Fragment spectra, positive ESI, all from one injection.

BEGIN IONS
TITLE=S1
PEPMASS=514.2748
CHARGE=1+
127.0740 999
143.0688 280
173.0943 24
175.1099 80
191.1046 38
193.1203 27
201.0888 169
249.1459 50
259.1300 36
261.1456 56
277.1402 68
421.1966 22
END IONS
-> Assigned ions: 277.1402 C16H21O4+, 261.1456 C16H21O3+, 201.0888 C13H13O2+, 175.1099 C12H15O+, 143.0688 C7H11O3+, 127.0740 C7H11O2+. Ion C29H40NO7+, likely [M+NH4]+ of C29H36O7; structure open. Class: Benzene and substituted derivatives. Confidence 0.99. tR 6.1 min.

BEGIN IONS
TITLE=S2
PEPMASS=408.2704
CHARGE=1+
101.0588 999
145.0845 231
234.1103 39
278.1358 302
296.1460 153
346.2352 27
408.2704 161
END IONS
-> Main product ions: 278.1358 C15H20NO4+, 145.0845 C7H13O3+, 101.0588 C5H9O2+. Composition C23H38NO5+; not identified further. Confidence 0.99. tR 5.8 min.

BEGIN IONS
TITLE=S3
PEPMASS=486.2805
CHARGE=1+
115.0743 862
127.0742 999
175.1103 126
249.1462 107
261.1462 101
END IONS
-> Peaks explained: 249.1462 C15H21O3+, 175.1103 C12H15O+, 127.0742 C7H11O2+, 115.0743 C6H11O2+. Composition C28H40NO6+; not identified further. Class: Benzene and substituted derivatives. Confidence 1.00. tR 6.3 min.

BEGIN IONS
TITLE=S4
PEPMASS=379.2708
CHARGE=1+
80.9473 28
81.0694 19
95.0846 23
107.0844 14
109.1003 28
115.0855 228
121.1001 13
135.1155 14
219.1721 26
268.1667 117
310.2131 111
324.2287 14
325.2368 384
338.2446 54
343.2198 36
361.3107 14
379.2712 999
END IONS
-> Fragment formulas: 268.1667 C18H22NO+, 115.0855 C5H11N2O+. Ion C25H35N2O+, likely [M+H]+ of C25H34N2O; structure open. Confidence 0.90. tR 6.1 min.
Candidates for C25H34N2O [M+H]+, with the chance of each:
CN(CCC#N)c1ccc(Cc2cc(C(C)(C)C)c(O)c(C(C)(C)C)c2)cc1 (in silico) (0.19)
other (0.81)

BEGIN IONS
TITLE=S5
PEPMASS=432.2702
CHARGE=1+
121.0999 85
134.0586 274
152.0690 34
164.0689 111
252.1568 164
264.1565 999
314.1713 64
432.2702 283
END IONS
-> Fragments: 264.1565 C15H22NO3+, 252.1568 C14H22NO3+, 164.0689 C9H10NO2+, 134.0586 C8H8NO+. Composition C25H38NO5+; not identified further. Confidence 0.97. tR 5.8 min.

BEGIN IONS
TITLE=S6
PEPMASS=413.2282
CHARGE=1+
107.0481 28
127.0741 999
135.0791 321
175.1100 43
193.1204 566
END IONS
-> Peaks explained: 193.1204 C12H17O2+, 175.1100 C12H15O+, 135.0791 C9H11O+, 127.0741 C7H11O2+. Composition C25H33O5+; not identified further. Class: Benzene and substituted derivatives. Confidence 1.00. tR 5.4 min.

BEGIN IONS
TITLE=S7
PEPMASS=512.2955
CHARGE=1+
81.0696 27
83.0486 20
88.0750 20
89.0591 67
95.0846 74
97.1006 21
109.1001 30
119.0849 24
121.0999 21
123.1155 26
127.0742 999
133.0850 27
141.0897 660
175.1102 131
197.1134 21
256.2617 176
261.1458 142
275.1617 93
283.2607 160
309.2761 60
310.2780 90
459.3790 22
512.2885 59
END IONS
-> Main product ions: 141.0897 C8H13O2+, 127.0742 C7H11O2+. Ion C30H42NO6+, likely [M+NH4]+ of C30H38O6; structure open. Class: Benzene and substituted derivatives. Confidence 0.96. tR 6.6 min.

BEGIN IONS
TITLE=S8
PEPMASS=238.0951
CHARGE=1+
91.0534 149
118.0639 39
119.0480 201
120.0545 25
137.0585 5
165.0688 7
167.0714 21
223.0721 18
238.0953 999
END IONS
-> Fragment formulas: 120.0545 C6H6N3+, 119.0480 C8H7O+, 118.0639 C8H8N+, 91.0534 C7H7+. Ion C14H12N3O+, likely [M+H]+ of C14H11N3O; structure open. Class: Azoles. Confidence 0.94. tR 5.6 min.
Candidates, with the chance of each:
2-(benzotriazol-2-yl)-4-ethenylphenol, C=Cc1ccc(O)c(-n2nc3ccccc3n2)c1 as [M+H]+ (0.15)
2-(benzotriazol-2-yl)-6-ethenylphenol, C=Cc1cccc(-n2nc3ccccc3n2)c1O as [M+H]+ (0.09)
2-(benzotriazol-2-yl)-5-ethenylphenol, C=Cc1ccc(-n2nc3ccccc3n2)c(O)c1 as [M+H]+ (0.03)
2-(benzotriazol-2-yl)-4-(2-hydroxyethyl)phenol, OCCc1ccc(O)c(-n2nc3ccccc3n2)c1 as [M+H-H2O]+ (0.03)
4-(benzotriazol-2-yl)-2-ethenylphenol, C=Cc1cc(-n2nc3ccccc3n2)ccc1O as [M+H]+ (0.03)
other (0.67)

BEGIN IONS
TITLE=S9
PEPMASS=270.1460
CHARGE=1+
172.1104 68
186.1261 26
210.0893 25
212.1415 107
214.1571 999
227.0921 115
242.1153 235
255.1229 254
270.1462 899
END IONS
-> Peaks explained: 242.1153 C15H16NO2+, 214.1571 C15H20N+, 212.1415 C15H18N+, 172.1104 C12H14N+. Ion C17H20NO2+, likely [M+H]+ of C17H19NO2; structure open. Confidence 0.73. tR 5.6 min.
Candidates, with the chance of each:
ethyl 3-[4-(dimethylamino)phenyl]benzoate, CCOC(=O)c1cccc(-c2ccc(N(C)C)cc2)c1 as [M+H]+ (0.20)
ethyl 4-[4-(dimethylamino)phenyl]benzoate, CCOC(=O)c1ccc(-c2ccc(N(C)C)cc2)cc1 as [M+H]+ (0.06)
(4-ethoxycarbonylphenyl)-dimethyl-phenylazanium, CCOC(=O)c1ccc([N+](C)(C)c2ccccc2)cc1 as [M]+ (0.04)
other (0.70)

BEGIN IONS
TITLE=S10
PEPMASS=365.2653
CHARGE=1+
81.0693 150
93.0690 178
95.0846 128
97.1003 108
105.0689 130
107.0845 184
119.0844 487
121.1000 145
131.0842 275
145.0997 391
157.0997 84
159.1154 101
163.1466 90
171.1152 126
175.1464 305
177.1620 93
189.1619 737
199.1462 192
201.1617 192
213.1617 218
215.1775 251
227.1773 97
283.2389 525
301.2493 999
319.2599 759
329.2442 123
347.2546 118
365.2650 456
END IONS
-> Fragments: 319.2599 C21H35O2+, 301.2493 C21H33O+. Ion C22H37O4+, likely [M+H]+ of C22H36O4; structure open. Confidence 0.98. tR 5.6 min.

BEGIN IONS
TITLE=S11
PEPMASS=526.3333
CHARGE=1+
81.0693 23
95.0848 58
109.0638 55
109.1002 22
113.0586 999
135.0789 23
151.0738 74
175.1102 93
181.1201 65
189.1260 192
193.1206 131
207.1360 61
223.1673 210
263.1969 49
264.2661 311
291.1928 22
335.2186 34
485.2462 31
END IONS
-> Assigned ions: 264.2661 C18H34N+, 223.1673 C14H23O2+, 189.1260 C13H17O+, 113.0586 C6H9O2+. Composition C28H48NO8+; not identified further. Confidence 0.96. tR 6.4 min.

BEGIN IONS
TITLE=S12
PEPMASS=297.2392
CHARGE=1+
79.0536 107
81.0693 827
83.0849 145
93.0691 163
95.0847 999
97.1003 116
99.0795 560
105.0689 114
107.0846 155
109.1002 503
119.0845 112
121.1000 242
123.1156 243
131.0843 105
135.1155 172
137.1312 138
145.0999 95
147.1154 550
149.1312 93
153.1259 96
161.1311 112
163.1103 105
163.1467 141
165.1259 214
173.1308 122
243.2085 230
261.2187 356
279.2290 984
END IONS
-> Peaks explained: 279.2290 C18H31O2+, 95.0847 C7H11+, 81.0693 C6H9+. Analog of FA 18:3; mass difference +18.0106, +H2O. Ion formula C18H33O3+. Most simply water added: a hydrated form, or a less dehydrated ion of the same compound, position undetermined. The scaffold is a hypothesis. tR 5.4 min.

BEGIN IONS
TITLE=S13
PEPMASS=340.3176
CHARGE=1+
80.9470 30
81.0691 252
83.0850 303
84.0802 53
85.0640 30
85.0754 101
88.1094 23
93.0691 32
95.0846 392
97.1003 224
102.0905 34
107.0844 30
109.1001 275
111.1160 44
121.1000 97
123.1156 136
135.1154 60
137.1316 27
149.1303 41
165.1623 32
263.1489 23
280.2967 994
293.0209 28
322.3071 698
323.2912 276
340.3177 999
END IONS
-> Main product ions: 322.3071 C21H40NO+, 280.2967 C19H38N+. Ion C21H42NO2+, likely [M+H]+ of C21H41NO2; structure open. Confidence 0.90. tR 6.4 min.
Candidates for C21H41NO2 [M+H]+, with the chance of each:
N-[(E,2S,3R)-3-hydroxynonadec-5-en-2-yl]acetamide, CCCCCCCCCCCCCC=CCC(O)C(C)NC(C)=O (0.18)
other (0.82)

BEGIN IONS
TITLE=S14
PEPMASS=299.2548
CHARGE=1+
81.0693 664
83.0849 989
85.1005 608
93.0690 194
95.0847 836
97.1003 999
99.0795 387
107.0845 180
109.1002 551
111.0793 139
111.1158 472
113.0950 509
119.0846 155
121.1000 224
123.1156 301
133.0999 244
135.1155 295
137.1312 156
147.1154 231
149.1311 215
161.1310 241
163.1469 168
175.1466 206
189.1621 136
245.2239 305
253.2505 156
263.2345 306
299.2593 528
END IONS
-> No confident match or formula. tR 5.7 min.

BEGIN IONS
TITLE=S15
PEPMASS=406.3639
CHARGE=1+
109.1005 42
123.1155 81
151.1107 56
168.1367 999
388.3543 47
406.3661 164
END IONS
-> Fragments: 388.3543 C26H46NO+, 168.1367 C10H18NO+, 151.1107 C10H15O+, 123.1155 C9H15+, 109.1005 C8H13+. Ion C26H48NO2+, likely [M+H]+ of C26H47NO2; structure open. Confidence 0.72. tR 7.2 min.
Candidates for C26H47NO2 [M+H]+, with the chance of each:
CCCCCCCCCCCCCCCC(=O)NC1C(=O)C2(C)CCC1C2(C)C (in silico) (0.18)
N-[(2Z)-3,7-dimethylocta-2,6-dienoyl]hexadecanamide, CCCCCCCCCCCCCCCC(=O)NC(=O)C=C(C)CCC=C(C)C (0.10)
other (0.72)

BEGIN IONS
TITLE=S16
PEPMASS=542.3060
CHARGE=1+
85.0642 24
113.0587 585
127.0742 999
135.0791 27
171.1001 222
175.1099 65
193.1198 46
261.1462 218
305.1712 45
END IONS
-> Peaks explained: 171.1001 C9H15O3+, 127.0742 C7H11O2+, 113.0587 C6H9O2+. Ion C31H44NO7+, likely [M+NH4]+ of C31H40O7; structure open. Class: Benzene and substituted derivatives. Confidence 0.98. tR 6.1 min.

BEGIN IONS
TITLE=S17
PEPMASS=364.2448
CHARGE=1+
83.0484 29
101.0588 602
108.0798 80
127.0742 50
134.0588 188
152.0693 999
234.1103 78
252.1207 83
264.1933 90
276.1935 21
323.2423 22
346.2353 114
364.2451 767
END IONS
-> Main product ions: 152.0693 C8H10NO2+, 134.0588 C8H8NO+, 101.0588 C5H9O2+. Composition C21H34NO4+; not identified further. Class: Benzene and substituted derivatives. Confidence 1.00. tR 5.8 min.

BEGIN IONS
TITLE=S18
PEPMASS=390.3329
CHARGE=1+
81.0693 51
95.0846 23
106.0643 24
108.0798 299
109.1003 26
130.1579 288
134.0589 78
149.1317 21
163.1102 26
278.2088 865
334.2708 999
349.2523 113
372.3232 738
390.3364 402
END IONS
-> Fragments: 372.3232 C25H42NO+, 334.2708 C21H36NO2+, 278.2088 C17H28NO2+, 134.0589 C8H8NO+, 130.1579 C8H20N+, 108.0798 C7H10N+. Ion C25H44NO2+, likely [M+H]+ of C25H43NO2; structure open. Confidence 0.95. tR 6.4 min.
Candidates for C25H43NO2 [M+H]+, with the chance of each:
CCCCCCCCNC(=O)CCc1cc(C(C)(C)C)c(O)c(C(C)(C)C)c1 (in silico) (0.19)
12-hydroxy-N-(4-methylphenyl)octadecanamide, CCCCCCC(O)CCCCCCCCCCC(=O)Nc1ccc(C)cc1 (0.07)
CCCCC(CC)CNC(=O)CCc1cc(C(C)(C)C)c(O)c(C(C)(C)C)c1 (0.06)
other (0.68)

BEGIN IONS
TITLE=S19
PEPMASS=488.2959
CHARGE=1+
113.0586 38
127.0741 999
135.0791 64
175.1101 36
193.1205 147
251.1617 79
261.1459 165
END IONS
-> Fragments: 261.1459 C16H21O3+, 193.1205 C12H17O2+, 127.0741 C7H11O2+. Composition C28H42NO6+; not identified further. Class: Benzene and substituted derivatives. Confidence 0.98. tR 5.6 min.

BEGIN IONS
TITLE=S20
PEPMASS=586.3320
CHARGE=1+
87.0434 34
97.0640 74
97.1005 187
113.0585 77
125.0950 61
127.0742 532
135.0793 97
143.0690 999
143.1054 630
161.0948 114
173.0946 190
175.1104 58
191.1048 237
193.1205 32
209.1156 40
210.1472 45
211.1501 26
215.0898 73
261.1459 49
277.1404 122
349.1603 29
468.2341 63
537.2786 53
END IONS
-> Peaks explained: 191.1048 C12H15O2+, 143.1054 C8H15O2+, 143.0690 C7H11O3+, 127.0742 C7H11O2+. Ion C33H48NO8+, likely [M+NH4]+ of C33H44O8; structure open. Class: Benzene and substituted derivatives. Confidence 0.95. tR 5.7 min.

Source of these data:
Species: Homo sapiens
MS platform: Q Exactive
Extract: methanol-water (1:1)
Method: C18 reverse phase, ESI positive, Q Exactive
Material: tooth powder
Clinical group: no disease reported
Data set: phase2 1000 teeth
Repository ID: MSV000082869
